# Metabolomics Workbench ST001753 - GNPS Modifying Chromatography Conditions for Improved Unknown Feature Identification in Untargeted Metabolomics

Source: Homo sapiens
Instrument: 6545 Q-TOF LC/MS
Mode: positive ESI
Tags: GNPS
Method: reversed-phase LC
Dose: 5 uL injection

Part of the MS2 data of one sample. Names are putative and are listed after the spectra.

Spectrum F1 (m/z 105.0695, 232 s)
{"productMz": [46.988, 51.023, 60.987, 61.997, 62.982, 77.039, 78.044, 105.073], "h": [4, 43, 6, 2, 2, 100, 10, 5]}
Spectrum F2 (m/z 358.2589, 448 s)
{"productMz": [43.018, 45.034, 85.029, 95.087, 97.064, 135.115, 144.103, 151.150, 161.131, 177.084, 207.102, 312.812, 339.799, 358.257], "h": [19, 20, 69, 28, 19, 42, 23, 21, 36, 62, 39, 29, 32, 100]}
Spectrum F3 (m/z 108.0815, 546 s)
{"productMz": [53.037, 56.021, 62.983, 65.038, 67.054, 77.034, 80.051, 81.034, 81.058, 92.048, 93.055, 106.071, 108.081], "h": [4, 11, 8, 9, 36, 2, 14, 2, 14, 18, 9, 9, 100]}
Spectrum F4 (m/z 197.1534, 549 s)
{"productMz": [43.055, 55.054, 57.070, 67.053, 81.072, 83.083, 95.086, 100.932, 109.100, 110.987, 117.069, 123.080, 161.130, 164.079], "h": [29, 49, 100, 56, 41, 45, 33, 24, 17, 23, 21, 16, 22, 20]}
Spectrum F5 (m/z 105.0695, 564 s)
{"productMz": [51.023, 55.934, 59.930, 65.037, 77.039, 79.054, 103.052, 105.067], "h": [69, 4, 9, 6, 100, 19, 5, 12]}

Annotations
F1 (105.0695): Ion formula C8H9+; adduct and structure open.
Peak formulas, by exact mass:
  m/z 77.039 C6H5+ loss of C2H4
  m/z 51.023 C4H3+ loss of C4H6
F2 (358.2589): Level 3: CAR 12:1;O | C19H35NO5 | [M+H]+.
Peak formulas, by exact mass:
  m/z 358.257 C19H36NO5+ (precursor)
  m/z 161.131 C12H17+
  m/z 144.103 C7H14NO2+
  m/z 97.064 C6H9O+
  m/z 85.029 C4H5O2+
  m/z 45.034 C2H5O+
  m/z 43.018 C2H3O+
F3 (108.0815): Ion formula C7H10N+; adduct and structure open.
Peak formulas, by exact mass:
  m/z 108.081 C7H10N+ (precursor)
  m/z 92.048 C6H6N+ loss of CH4
  m/z 80.051 C5H6N+ loss of C2H4
  m/z 67.054 C5H7+ loss of C2H3N
  m/z 65.038 C5H5+ loss of C2H5N
  m/z 53.037 C4H5+ loss of C3H5N
F4 (197.1534): Ion formula C12H21O2+; adduct and structure open.
Peak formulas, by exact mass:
  m/z 123.080 C8H11O+ loss of C4H10O
  m/z 117.069 C9H9+ loss of C3H12O2
  m/z 95.086 C7H11+
  m/z 67.053 C5H7+
  m/z 57.070 C4H9+
  m/z 55.054 C4H7+
  m/z 43.055 C3H7+
F5 (105.0695): Ion formula C8H9+; adduct and structure open.
Peak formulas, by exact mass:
  m/z 79.054 C6H7+ loss of C2H2
  m/z 77.039 C6H5+ loss of C2H4
  m/z 51.023 C4H3+ loss of C4H6
